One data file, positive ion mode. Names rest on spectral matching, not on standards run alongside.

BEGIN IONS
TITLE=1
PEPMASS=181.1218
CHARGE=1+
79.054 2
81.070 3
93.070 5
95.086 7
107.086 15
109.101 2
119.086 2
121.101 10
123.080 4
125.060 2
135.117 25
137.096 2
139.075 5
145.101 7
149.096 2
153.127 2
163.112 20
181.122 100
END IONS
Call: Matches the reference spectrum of Dihydroactinidiolide. Formula C11H16O2, ion [M+H]+, structure CC1(C)CCCC2(C)OC(=O)C=C12. No standard was run, so an isomer is possible. Retention 8.0 min.
Peaks: 79.054: C6H7+ loss of C5H10O2; 81.070: C6H9+ loss of C5H8O2; 93.070: C7H9+ loss of C4H8O2; 95.086: C7H11+ loss of C4H6O2; 107.086: C8H11+ loss of C3H6O2; 109.101: C8H13+ loss of C3H4O2; 119.086: C9H11+ loss of C2H6O2; 123.080: C8H11O+ loss of C3H6O; 125.060: C7H9O2+ loss of C4H8; 135.117: C10H15+ loss of CH2O2; 139.075: C8H11O2+ loss of C3H6; 145.101: C11H13+ loss of 2 H2O; 153.127: C10H17O+ loss of CO; 163.112: C11H15O+ loss of H2O; 181.122: C11H17O2+ (precursor)

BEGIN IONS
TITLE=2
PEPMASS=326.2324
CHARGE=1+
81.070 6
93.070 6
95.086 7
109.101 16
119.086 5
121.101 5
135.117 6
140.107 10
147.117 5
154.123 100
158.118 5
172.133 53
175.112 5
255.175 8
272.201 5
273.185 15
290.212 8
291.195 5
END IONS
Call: The ion is C18H32NO4+. Confidence 1.00. Retention 8.0 min.
Peaks: 81.070: C6H9+; 93.070: C7H9+; 95.086: C7H11+; 109.101: C8H13+; 119.086: C9H11+; 135.117: C10H15+ loss of C8H17NO4; 140.107: C8H14NO+ loss of C10H18O3; 147.117: C11H15+ loss of C7H17NO4; 154.123: C9H16NO+ loss of C9H16O3; 158.118: C8H16NO2+ loss of C10H16O2; 172.133: C9H18NO2+ loss of C9H14O2; 175.112: C12H15O+ loss of C6H17NO3; 255.175: C18H23O+ loss of H9NO3; 272.201: C18H26NO+ loss of 3 H2O; 273.185: C18H25O2+ loss of 2 H2O + NH3; 290.212: C18H28NO2+ loss of 2 H2O; 291.195: C18H27O3+ loss of H2O + NH3

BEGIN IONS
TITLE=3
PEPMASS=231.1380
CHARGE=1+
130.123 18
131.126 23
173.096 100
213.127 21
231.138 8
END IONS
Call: The ion is C15H19O2+. Confidence 1.00. Retention 8.0 min.
Peaks: 173.096: C12H13O+ loss of C3H6O; 213.127: C15H17O+ loss of H2O; 231.138: C15H19O2+ (precursor)

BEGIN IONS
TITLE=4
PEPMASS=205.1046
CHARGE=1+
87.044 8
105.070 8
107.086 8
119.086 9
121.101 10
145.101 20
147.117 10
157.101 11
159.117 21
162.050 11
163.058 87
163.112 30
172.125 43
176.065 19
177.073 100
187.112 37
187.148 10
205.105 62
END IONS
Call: The ion is C13H17S+. Confidence 0.99. Retention 8.0 min.
Peaks: 105.070: C8H9+ loss of C5H8S; 107.086: C8H11+ loss of C5H6S; 119.086: C9H11+ loss of C4H6S; 145.101: C11H13+ loss of C2H4S; 147.117: C11H15+ loss of C2H2S; 157.101: C12H13+ loss of CH4S; 159.117: C12H15+ loss of CH2S; 162.050: C10H10S+•; 163.058: C10H11S+ loss of C3H6; 172.125: C13H16+•; 176.065: C11H12S+•; 177.073: C11H13S+ loss of C2H4; 205.105: C13H17S+ (precursor)

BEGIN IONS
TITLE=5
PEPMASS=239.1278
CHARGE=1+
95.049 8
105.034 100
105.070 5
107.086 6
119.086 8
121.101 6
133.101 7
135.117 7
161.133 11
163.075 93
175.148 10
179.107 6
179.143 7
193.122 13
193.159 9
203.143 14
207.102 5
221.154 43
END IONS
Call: Likely formula C13H18O4 ([M+H]+, ion C13H19O4+). Likely class: Benzene and substituted derivatives. Confidence 0.94. Retention 8.1 min.
Peaks: 95.049: C6H7O+ loss of C7H12O3; 105.034: C7H5O+ loss of C6H14O3; 105.070: C8H9+ loss of C5H10O4; 107.086: C8H11+ loss of C5H8O4; 119.086: C9H11+ loss of C4H8O4; 133.101: C10H13+ loss of C3H6O4; 135.117: C10H15+ loss of C3H4O4; 161.133: C12H17+ loss of CH2O4; 163.075: C10H11O2+ loss of C3H8O2; 179.107: C11H15O2+ loss of C2H4O2; 193.122: C12H17O2+ loss of CH2O2; 207.102: C12H15O3+ loss of CH4O

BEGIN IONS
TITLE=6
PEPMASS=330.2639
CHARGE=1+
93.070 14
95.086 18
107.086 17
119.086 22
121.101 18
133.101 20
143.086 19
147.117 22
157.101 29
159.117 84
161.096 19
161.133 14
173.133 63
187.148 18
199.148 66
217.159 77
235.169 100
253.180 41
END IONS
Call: Likely formula C18H32O4 ([M+NH4]+, ion C18H36NO4+). Confidence 0.90. Retention 8.1 min.
Peaks: 93.070: C7H9+; 95.086: C7H11+; 107.086: C8H11+; 119.086: C9H11+; 133.101: C10H13+ loss of C8H23NO4; 143.086: C11H11+ loss of C7H25NO4; 147.117: C11H15+ loss of C7H21NO4; 157.101: C12H13+ loss of C6H23NO4; 159.117: C12H15+ loss of C6H21NO4; 161.096: C11H13O+ loss of C7H23NO3; 161.133: C12H17+ loss of C6H19NO4; 173.133: C13H17+ loss of C5H19NO4; 199.148: C15H19+ loss of C3H17NO4; 217.159: C15H21O+ loss of C3H15NO3; 235.169: C15H23O2+ loss of C3H13NO2; 253.180: C15H25O3+ loss of C3H11NO

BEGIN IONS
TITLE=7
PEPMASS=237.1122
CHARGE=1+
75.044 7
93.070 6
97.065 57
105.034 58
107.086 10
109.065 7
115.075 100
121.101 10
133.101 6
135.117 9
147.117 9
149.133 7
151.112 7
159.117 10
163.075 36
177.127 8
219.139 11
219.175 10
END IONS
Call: Likely formula C13H16O4 ([M+H]+, ion C13H17O4+). Likely class: Benzene and substituted derivatives. Confidence 0.92. Retention 8.2 min.
Peaks: 75.044: C3H7O2+ loss of C10H10O2; 93.070: C7H9+ loss of C6H8O4; 97.065: C6H9O+ loss of C7H8O3; 105.034: C7H5O+ loss of C6H12O3; 107.086: C8H11+ loss of C5H6O4; 109.065: C7H9O+ loss of C6H8O3; 115.075: C6H11O2+ loss of C7H6O2; 133.101: C10H13+ loss of C3H4O4; 135.117: C10H15+ loss of C3H2O4; 147.117: C11H15+ loss of C2H2O4; 149.133: C11H17+ loss of C2O4; 151.112: C10H15O+ loss of C3H2O3; 159.117: C12H15+ loss of CH2O4; 163.075: C10H11O2+ loss of C3H6O2

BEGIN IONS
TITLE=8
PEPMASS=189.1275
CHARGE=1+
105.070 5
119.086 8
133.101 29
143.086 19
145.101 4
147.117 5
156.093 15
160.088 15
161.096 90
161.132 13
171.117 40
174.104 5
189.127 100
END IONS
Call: The ion is C13H17O+. Confidence 1.00. Retention 8.2 min.
Peaks: 105.070: C8H9+ loss of C5H8O; 119.086: C9H11+ loss of C4H6O; 133.101: C10H13+ loss of C3H4O; 143.086: C11H11+ loss of C2H6O; 145.101: C11H13+ loss of C2H4O; 147.117: C11H15+ loss of C2H2O; 156.093: C12H12+•; 160.088: C11H12O+•; 161.096: C11H13O+ loss of C2H4; 161.132: C12H17+ loss of CO; 171.117: C13H15+ loss of H2O; 189.127: C13H17O+ (precursor)

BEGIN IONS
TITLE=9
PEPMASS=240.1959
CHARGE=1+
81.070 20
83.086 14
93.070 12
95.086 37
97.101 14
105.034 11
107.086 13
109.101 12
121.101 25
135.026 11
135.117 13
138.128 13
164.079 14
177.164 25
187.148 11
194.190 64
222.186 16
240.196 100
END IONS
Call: The ion is C14H26NO2+. Confidence 1.00. Retention 8.2 min.
Peaks: 81.070: C6H9+ loss of C8H17NO2; 83.086: C6H11+ loss of C8H15NO2; 93.070: C7H9+ loss of C7H17NO2; 95.086: C7H11+ loss of C7H15NO2; 97.101: C7H13+ loss of C7H13NO2; 105.034: C7H5O+ loss of C7H21NO; 107.086: C8H11+ loss of C6H15NO2; 109.101: C8H13+ loss of C6H13NO2; 135.117: C10H15+ loss of C4H11NO2; 138.128: C9H16N+ loss of C5H10O2; 177.164: C13H21+ loss of CH5NO2; 187.148: C14H19+ loss of 2 H2O + NH3; 194.190: C13H24N+ loss of CH2O2; 222.186: C14H24NO+ loss of H2O; 240.196: C14H26NO2+ (precursor)

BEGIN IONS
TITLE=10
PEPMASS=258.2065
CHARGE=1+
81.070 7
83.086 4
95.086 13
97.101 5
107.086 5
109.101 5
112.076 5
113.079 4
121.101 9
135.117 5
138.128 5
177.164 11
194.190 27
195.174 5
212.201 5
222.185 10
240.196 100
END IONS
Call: Likely formula C14H27NO3 ([M+H]+, ion C14H28NO3+). Confidence 1.00. Retention 8.2 min.
Peaks: 81.070: C6H9+ loss of C8H19NO3; 83.086: C6H11+ loss of C8H17NO3; 95.086: C7H11+ loss of C7H17NO3; 97.101: C7H13+ loss of C7H15NO3; 107.086: C8H11+ loss of C6H17NO3; 109.101: C8H13+ loss of C6H15NO3; 112.076: C6H10NO+ loss of C8H18O2; 135.117: C10H15+ loss of C4H13NO3; 138.128: C9H16N+ loss of C5H12O3; 177.164: C13H21+ loss of CH7NO3; 194.190: C13H24N+ loss of CH2O2 + H2O; 195.174: C13H23O+ loss of CH5NO2; 212.201: C13H26NO+ loss of CH2O2; 222.185: C14H24NO+ loss of 2 H2O; 240.196: C14H26NO2+ loss of H2O
Ranked candidates for C14H27NO3 [M+H]+: 14-amino-14-oxotetradecanoic acid, NC(=O)CCCCCCCCCCCCC(=O)O (in silico), p=0.12; 14-amino-7-oxotetradecanoic acid, NCCCCCCCC(=O)CCCCCC(=O)O, p=0.06; none of these, p=0.82

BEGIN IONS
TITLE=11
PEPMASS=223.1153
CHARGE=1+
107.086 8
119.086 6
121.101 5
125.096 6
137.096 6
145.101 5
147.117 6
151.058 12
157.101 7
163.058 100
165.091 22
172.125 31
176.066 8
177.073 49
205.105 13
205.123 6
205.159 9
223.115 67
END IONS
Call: The ion is C13H19OS+. Confidence 0.97. Retention 8.2 min.
Peaks: 107.086: C8H11+ loss of C5H8OS; 119.086: C9H11+ loss of C4H8OS; 125.096: C8H13O+ loss of C5H6S; 137.096: C9H13O+ loss of C4H6S; 145.101: C11H13+ loss of C2H6OS; 147.117: C11H15+ loss of C2H4OS; 151.058: C9H11S+ loss of C4H8O; 157.101: C12H13+ loss of CH6OS; 163.058: C10H11S+ loss of C3H8O; 172.125: C13H16+•; 177.073: C11H13S+ loss of C2H6O; 205.105: C13H17S+ loss of H2O; 223.115: C13H19OS+ (precursor)

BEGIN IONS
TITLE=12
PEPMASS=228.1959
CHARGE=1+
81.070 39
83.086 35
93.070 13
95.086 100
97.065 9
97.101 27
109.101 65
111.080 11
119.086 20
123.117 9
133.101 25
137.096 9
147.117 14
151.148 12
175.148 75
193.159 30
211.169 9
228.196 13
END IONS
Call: The ion is C13H26NO2+. Confidence 1.00. Retention 8.2 min.
Peaks: 81.070: C6H9+ loss of C7H17NO2; 83.086: C6H11+ loss of C7H15NO2; 93.070: C7H9+ loss of C6H17NO2; 95.086: C7H11+ loss of C6H15NO2; 97.065: C6H9O+ loss of C7H17NO; 97.101: C7H13+ loss of C6H13NO2; 109.101: C8H13+ loss of C5H13NO2; 111.080: C7H11O+ loss of C6H15NO; 119.086: C9H11+ loss of C4H15NO2; 123.117: C9H15+ loss of C4H11NO2; 133.101: C10H13+ loss of C3H13NO2; 147.117: C11H15+ loss of C2H11NO2; 151.148: C11H19+ loss of C2H7NO2; 175.148: C13H19+ loss of 2 H2O + NH3; 193.159: C13H21O+ loss of H2O + NH3; 211.169: C13H23O2+ loss of NH3; 228.196: C13H26NO2+ (precursor)

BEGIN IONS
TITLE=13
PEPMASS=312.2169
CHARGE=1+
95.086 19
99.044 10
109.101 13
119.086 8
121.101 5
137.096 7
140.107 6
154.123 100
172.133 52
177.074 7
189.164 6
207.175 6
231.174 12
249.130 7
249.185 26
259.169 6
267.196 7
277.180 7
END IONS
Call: The ion is C17H30NO4+. Confidence 0.96. Retention 8.2 min.
Peaks: 95.086: C7H11+; 99.044: C5H7O2+; 109.101: C8H13+; 119.086: C9H11+ loss of C8H19NO4; 137.096: C9H13O+ loss of C8H17NO3; 154.123: C9H16NO+ loss of C8H14O3; 172.133: C9H18NO2+ loss of C8H12O2; 189.164: C14H21+ loss of C3H9NO4; 207.175: C14H23O+ loss of C3H7NO3; 231.174: C16H23O+ loss of CH7NO3; 249.185: C16H25O2+ loss of CH5NO2; 259.169: C17H23O2+ loss of 2 H2O + NH3; 267.196: C16H27O3+ loss of CH3NO; 277.180: C17H25O3+ loss of H2O + NH3

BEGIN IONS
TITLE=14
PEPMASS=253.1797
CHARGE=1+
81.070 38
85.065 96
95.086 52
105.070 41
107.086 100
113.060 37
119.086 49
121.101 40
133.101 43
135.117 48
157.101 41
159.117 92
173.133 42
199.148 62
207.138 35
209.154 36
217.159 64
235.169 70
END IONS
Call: The ion is C15H25O3+. Confidence 1.00. Retention 8.2 min.
Peaks: 81.070: C6H9+ loss of C9H16O3; 85.065: C5H9O+ loss of C10H16O2; 95.086: C7H11+ loss of C8H14O3; 105.070: C8H9+ loss of C7H16O3; 107.086: C8H11+ loss of C7H14O3; 113.060: C6H9O2+ loss of C9H16O; 119.086: C9H11+ loss of C6H14O3; 133.101: C10H13+ loss of C5H12O3; 135.117: C10H15+ loss of C5H10O3; 157.101: C12H13+ loss of C3H12O3; 159.117: C12H15+ loss of C3H10O3; 173.133: C13H17+ loss of C2H8O3; 199.148: C15H19+ loss of 3 H2O; 207.138: C13H19O2+ loss of C2H6O; 209.154: C13H21O2+ loss of C2H4O; 217.159: C15H21O+ loss of 2 H2O; 235.169: C15H23O2+ loss of H2O

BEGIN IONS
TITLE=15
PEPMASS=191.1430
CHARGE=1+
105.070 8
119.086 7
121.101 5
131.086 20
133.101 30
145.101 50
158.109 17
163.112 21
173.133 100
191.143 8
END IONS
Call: The ion is C13H19O+. Confidence 1.00. Retention 8.3 min.
Peaks: 105.070: C8H9+ loss of C5H10O; 119.086: C9H11+ loss of C4H8O; 131.086: C10H11+ loss of C3H8O; 133.101: C10H13+ loss of C3H6O; 145.101: C11H13+ loss of C2H6O; 158.109: C12H14+•; 163.112: C11H15O+ loss of C2H4; 173.133: C13H17+ loss of H2O; 191.143: C13H19O+ (precursor)

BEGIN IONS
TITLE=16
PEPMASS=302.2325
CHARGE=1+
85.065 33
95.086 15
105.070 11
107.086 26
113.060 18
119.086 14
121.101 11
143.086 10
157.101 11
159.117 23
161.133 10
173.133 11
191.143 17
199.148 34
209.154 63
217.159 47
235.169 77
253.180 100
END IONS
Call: The ion is C16H32NO4+. Confidence 0.99. Retention 8.3 min.
Peaks: 85.065: C5H9O+; 95.086: C7H11+; 105.070: C8H9+ loss of C8H23NO4; 107.086: C8H11+ loss of C8H21NO4; 113.060: C6H9O2+ loss of C10H23NO2; 119.086: C9H11+ loss of C7H21NO4; 143.086: C11H11+ loss of C5H21NO4; 157.101: C12H13+ loss of C4H19NO4; 159.117: C12H15+ loss of C4H17NO4; 161.133: C12H17+ loss of C4H15NO4; 173.133: C13H17+ loss of C3H15NO4; 191.143: C13H19O+ loss of C3H13NO3; 199.148: C15H19+ loss of CH13NO4; 209.154: C13H21O2+ loss of C3H11NO2; 217.159: C15H21O+ loss of CH11NO3; 235.169: C15H23O2+ loss of CH9NO2; 253.180: C15H25O3+ loss of CH7NO

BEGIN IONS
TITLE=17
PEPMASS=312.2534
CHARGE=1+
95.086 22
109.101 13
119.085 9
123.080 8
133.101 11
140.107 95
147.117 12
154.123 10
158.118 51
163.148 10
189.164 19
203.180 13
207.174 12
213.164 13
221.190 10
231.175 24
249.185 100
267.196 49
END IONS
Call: The ion is C18H34NO3+. Confidence 0.99. Retention 8.3 min.
Peaks: 95.086: C7H11+; 109.101: C8H13+; 119.085: C9H11+ loss of C9H23NO3; 123.080: C8H11O+ loss of C10H23NO2; 133.101: C10H13+ loss of C8H21NO3; 147.117: C11H15+ loss of C7H19NO3; 154.123: C9H16NO+ loss of C9H18O2; 158.118: C8H16NO2+ loss of C10H18O; 163.148: C12H19+ loss of C6H15NO3; 203.180: C15H23+ loss of C3H11NO3; 207.174: C14H23O+ loss of C4H11NO2; 213.164: C16H21+ loss of C2H13NO3; 221.190: C15H25O+ loss of C3H9NO2; 231.175: C16H23O+ loss of C2H11NO2; 249.185: C16H25O2+ loss of C2H9NO; 267.196: C16H27O3+ loss of C2H7N

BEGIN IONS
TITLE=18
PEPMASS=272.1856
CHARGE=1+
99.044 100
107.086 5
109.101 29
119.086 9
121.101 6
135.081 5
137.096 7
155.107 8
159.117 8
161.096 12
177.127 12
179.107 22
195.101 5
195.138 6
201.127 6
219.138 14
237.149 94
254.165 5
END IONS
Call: The ion is C14H26NO4+. Confidence 1.00. Retention 8.3 min.
Peaks: 99.044: C5H7O2+ loss of C9H19NO2; 107.086: C8H11+ loss of C6H15NO4; 109.101: C8H13+ loss of C6H13NO4; 119.086: C9H11+ loss of C5H15NO4; 135.081: C9H11O+ loss of C5H15NO3; 137.096: C9H13O+ loss of C5H13NO3; 155.107: C9H15O2+ loss of C5H11NO2; 159.117: C12H15+ loss of C2H11NO4; 161.096: C11H13O+ loss of C3H13NO3; 177.127: C12H17O+ loss of C2H9NO3; 179.107: C11H15O2+ loss of C3H11NO2; 195.101: C11H15O3+ loss of C3H11NO; 195.138: C12H19O2+ loss of C2H7NO2; 201.127: C14H17O+ loss of H9NO3; 219.138: C14H19O2+ loss of 2 H2O + NH3; 237.149: C14H21O3+ loss of H2O + NH3

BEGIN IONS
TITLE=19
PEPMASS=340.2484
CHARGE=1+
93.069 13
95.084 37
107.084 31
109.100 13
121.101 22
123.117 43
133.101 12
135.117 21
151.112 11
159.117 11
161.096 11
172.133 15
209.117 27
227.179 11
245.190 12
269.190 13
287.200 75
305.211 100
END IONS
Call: Likely formula C19H30O4 ([M+NH4]+, ion C19H34NO4+). Confidence 0.96. Retention 8.3 min.
Peaks: 123.117: C9H15+; 133.101: C10H13+; 135.117: C10H15+; 151.112: C10H15O+ loss of C9H19NO3; 159.117: C12H15+ loss of C7H19NO4; 161.096: C11H13O+ loss of C8H21NO3; 172.133: C9H18NO2+ loss of C10H16O2; 209.117: C12H17O3+ loss of C7H17NO; 227.179: C17H23+ loss of C2H11NO4; 245.190: C17H25O+ loss of C2H9NO3; 269.190: C19H25O+ loss of H9NO3; 287.200: C19H27O2+ loss of 2 H2O + NH3; 305.211: C19H29O3+ loss of H2O + NH3

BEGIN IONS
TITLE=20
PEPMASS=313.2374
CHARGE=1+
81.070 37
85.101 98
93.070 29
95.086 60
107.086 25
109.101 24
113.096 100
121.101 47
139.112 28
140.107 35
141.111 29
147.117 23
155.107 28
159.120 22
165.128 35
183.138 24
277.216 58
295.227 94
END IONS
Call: The ion is C18H33O4+. Confidence 0.99. Retention 8.4 min.
Peaks: 81.070: C6H9+; 85.101: C6H13+; 93.070: C7H9+; 95.086: C7H11+; 107.086: C8H11+; 109.101: C8H13+; 113.096: C7H13O+; 139.112: C9H15O+ loss of C9H18O3; 147.117: C11H15+ loss of C7H18O4; 155.107: C9H15O2+ loss of C9H18O2; 165.128: C11H17O+ loss of C7H16O3; 183.138: C11H19O2+ loss of C7H14O2; 277.216: C18H29O2+ loss of 2 H2O; 295.227: C18H31O3+ loss of H2O
Ranked candidates for C18H32O4 [M+H]+: 10,12-dioxooctadecanoic acid, CCCCCCC(=O)CC(=O)CCCCCCCCC(=O)O, p=0.13; none of these, p=0.87

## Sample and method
Source given for the study: environmental samples
Acquired on: Q Exactive
Study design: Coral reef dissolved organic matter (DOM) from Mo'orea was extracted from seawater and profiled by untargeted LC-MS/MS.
Setting: coral reef, Mo'orea
Method: Q Exactive LC-MS/MS, PPL extract
Material: seawater DOM (PPL extract)
Project: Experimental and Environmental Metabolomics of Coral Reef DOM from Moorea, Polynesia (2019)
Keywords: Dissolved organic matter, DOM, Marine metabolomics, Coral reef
